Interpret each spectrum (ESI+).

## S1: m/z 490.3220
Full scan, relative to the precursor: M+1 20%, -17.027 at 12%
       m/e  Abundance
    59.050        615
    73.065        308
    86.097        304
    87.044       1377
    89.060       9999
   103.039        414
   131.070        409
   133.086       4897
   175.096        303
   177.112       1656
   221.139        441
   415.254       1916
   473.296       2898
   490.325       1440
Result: C21H48NO11+; most likely C21H44O11 as [M+NH4]+. No structure assigned. Class: Organooxygen compounds. (p = 0.94). Elutes at 7.0 min. CE 30.
Fragment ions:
- m/z 490.325 C21H48NO11+ precursor
- m/z 473.296 C21H45O11+
- m/z 415.254 C18H39O10+
- m/z 221.139 C10H21O5+
- m/z 177.112 C8H17O4+
- m/z 131.070 C6H11O3+
- m/z 103.039 C4H7O3+
- m/z 89.060 C4H9O2+
- m/z 87.044 C4H7O2+
- m/z 59.050 C3H7O+
Ranked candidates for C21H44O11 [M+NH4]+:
- COCCOCCOCCOCCOCCOCCOCCOCCOCCOCCO, p=30%
- OCCOCCOCCOCCOCCCOCCOCCOCCOCCOCCO (in silico), p=3%
- CC(O)COCCOCCOCCOCCOCCOCCOCCOCCOCCO, p=3%
- not listed, p=64%

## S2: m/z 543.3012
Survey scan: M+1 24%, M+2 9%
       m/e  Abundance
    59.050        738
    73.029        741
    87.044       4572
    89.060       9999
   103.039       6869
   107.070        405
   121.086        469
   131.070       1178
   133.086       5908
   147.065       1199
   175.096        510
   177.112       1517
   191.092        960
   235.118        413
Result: Composition C24H47O13+; not identified further. (p = 0.97). Elutes at 7.0 min. CE 30.
Fragment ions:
- m/z 235.118 C10H19O6+
- m/z 191.092 C8H15O5+
- m/z 177.112 C8H17O4+
- m/z 175.096 C8H15O4+
- m/z 147.065 C6H11O4+
- m/z 131.070 C6H11O3+
- m/z 121.086 C5H13O3+
- m/z 107.070 C4H11O3+
- m/z 103.039 C4H7O3+
- m/z 89.060 C4H9O2+
- m/z 87.044 C4H7O2+
- m/z 73.029 C3H5O2+
- m/z 59.050 C3H7O+
Ranked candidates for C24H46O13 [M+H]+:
- CC(C)(C)OC(=O)COCCOCCOCCOCCOCCOCCOCCOCCOCC(=O)O, p=14%
- not listed, p=86%

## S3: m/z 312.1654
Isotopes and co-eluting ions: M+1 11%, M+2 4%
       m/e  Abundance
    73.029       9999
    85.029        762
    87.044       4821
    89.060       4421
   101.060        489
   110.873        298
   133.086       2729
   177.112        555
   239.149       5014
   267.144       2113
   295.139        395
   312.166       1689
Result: C12H26NO8+; most likely C12H22O8 as [M+NH4]+. No structure assigned. Class: Carboxylic acids and derivatives. (p = 0.74). Elutes at 6.8 min. CE 30.
Fragment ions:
- m/z 312.166 C12H26NO8+ precursor
- m/z 267.144 C11H23O7+
- m/z 239.149 C10H23O6+
- m/z 177.112 C8H17O4+
- m/z 101.060 C5H9O2+
- m/z 89.060 C4H9O2+
- m/z 87.044 C4H7O2+
- m/z 85.029 C4H5O2+
- m/z 73.029 C3H5O2+
Ranked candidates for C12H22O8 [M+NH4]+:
- O=COCCOCCOCCOCCOCCOC=O (in silico), p=18%
- not listed, p=82%

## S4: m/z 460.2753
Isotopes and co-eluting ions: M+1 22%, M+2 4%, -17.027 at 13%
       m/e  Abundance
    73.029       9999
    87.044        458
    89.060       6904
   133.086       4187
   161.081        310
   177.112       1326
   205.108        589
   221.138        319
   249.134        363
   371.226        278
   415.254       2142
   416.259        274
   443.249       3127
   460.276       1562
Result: C19H42NO11+; most likely C19H38O11 as [M+NH4]+. No structure assigned. Class: Carboxylic acids and derivatives. (p = 0.95). Elutes at 7.1 min. CE 30.
Fragment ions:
- m/z 460.276 C19H42NO11+ precursor
- m/z 443.249 C19H39O11+
- m/z 415.254 C18H39O10+
- m/z 205.108 C9H17O5+
- m/z 177.112 C8H17O4+
- m/z 89.060 C4H9O2+
- m/z 87.044 C4H7O2+
- m/z 73.029 C3H5O2+
Ranked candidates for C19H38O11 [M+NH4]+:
- O=COCCOCCOCCOCCOCCOCCOCCOCCOCCO (in silico), p=21%
- not listed, p=79%

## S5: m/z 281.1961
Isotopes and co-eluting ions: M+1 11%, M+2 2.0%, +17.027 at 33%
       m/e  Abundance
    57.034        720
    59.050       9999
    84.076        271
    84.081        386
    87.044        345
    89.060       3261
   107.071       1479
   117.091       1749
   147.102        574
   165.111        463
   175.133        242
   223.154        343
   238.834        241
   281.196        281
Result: C13H29O6+; most likely C13H28O6 as [M+H]+. No structure assigned. (p = 0.99). Elutes at 6.8 min. CE 30.
Fragment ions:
- m/z 281.196 C13H29O6+ precursor
- m/z 165.111 C7H17O4+
- m/z 147.102 C7H15O3+
- m/z 117.091 C6H13O2+
- m/z 107.071 C4H11O3+
- m/z 89.060 C4H9O2+
- m/z 59.050 C3H7O+
- m/z 57.034 C3H5O+
Ranked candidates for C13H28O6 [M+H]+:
- COCC(O)COC(C)COC(C)COC(C)CO, p=35%
- not listed, p=65%

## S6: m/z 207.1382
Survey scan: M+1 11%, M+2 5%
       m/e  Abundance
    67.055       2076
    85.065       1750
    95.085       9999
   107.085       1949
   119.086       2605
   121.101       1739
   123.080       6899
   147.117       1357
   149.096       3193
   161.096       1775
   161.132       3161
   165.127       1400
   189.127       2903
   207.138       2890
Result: Composition C13H19O2+; not identified further. (p = 1.00). Elutes at 6.9 min. CE 30.
Fragment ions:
- m/z 207.138 C13H19O2+ precursor
- m/z 189.127 C13H17O+
- m/z 165.127 C11H17O+
- m/z 161.132 C12H17+
- m/z 161.096 C11H13O+
- m/z 149.096 C10H13O+
- m/z 147.117 C11H15+
- m/z 123.080 C8H11O+
- m/z 121.101 C9H13+
- m/z 119.086 C9H11+
- m/z 107.085 C8H11+
- m/z 95.085 C7H11+
- m/z 85.065 C5H9O+
- m/z 67.055 C5H7+
Ranked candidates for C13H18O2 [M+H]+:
- 4-Oxo-b-ionone, CC(=O)C=CC1=C(C)C(=O)CCC1(C)C, p=6%
- 3,5,5-trimethyl-4-[(E)-3-oxobut-1-enyl]cyclohex-2-en-1-one, CC(=O)C=CC1C(C)=CC(=O)CC1(C)C, p=5%
- not listed, p=89%

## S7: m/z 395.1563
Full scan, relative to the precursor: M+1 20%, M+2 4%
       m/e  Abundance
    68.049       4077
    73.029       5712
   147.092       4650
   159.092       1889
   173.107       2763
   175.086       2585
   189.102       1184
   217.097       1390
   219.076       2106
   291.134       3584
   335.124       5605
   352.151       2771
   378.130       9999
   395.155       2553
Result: Ion formula probably C17H23N4O7+. (p = 0.74). Elutes at 6.8 min. CE 30.
Fragment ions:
- m/z 395.155 C17H23N4O7+ precursor
- m/z 378.130 C17H20N3O7+
- m/z 352.151 C16H22N3O6+
- m/z 335.124 C16H19N2O6+
- m/z 291.134 C15H19N2O4+
- m/z 219.076 C11H11N2O3+
- m/z 217.097 C12H13N2O2+
- m/z 189.102 C11H13N2O+
- m/z 175.086 C10H11N2O+
- m/z 173.107 C11H13N2+
- m/z 159.092 C10H11N2+
- m/z 147.092 C9H11N2+
- m/z 73.029 C3H5O2+
- m/z 68.049 C4H6N+

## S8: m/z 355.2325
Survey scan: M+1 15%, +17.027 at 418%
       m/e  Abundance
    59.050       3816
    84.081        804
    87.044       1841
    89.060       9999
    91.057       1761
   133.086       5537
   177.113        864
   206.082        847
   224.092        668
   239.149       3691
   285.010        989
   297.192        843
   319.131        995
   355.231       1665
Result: C16H35O8+; most likely C16H34O8 as [M+H]+. No structure assigned. Class: Organooxygen compounds. (p = 0.91). Elutes at 6.8 min. CE 30.
Fragment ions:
- m/z 355.231 C16H35O8+ precursor
- m/z 297.192 C13H29O7+
- m/z 239.149 C10H23O6+
- m/z 177.113 C8H17O4+
- m/z 89.060 C4H9O2+
- m/z 87.044 C4H7O2+
- m/z 59.050 C3H7O+
Ranked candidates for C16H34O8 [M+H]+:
- COCCOCCOCCOCCOCCOCCOCCOC, p=23%
- COCCOCCOCCOCCOCCOCCOCCCO, p=5%
- not listed, p=72%

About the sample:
Acquired on: Thermo Scientific Q Exactive Plus
MassIVE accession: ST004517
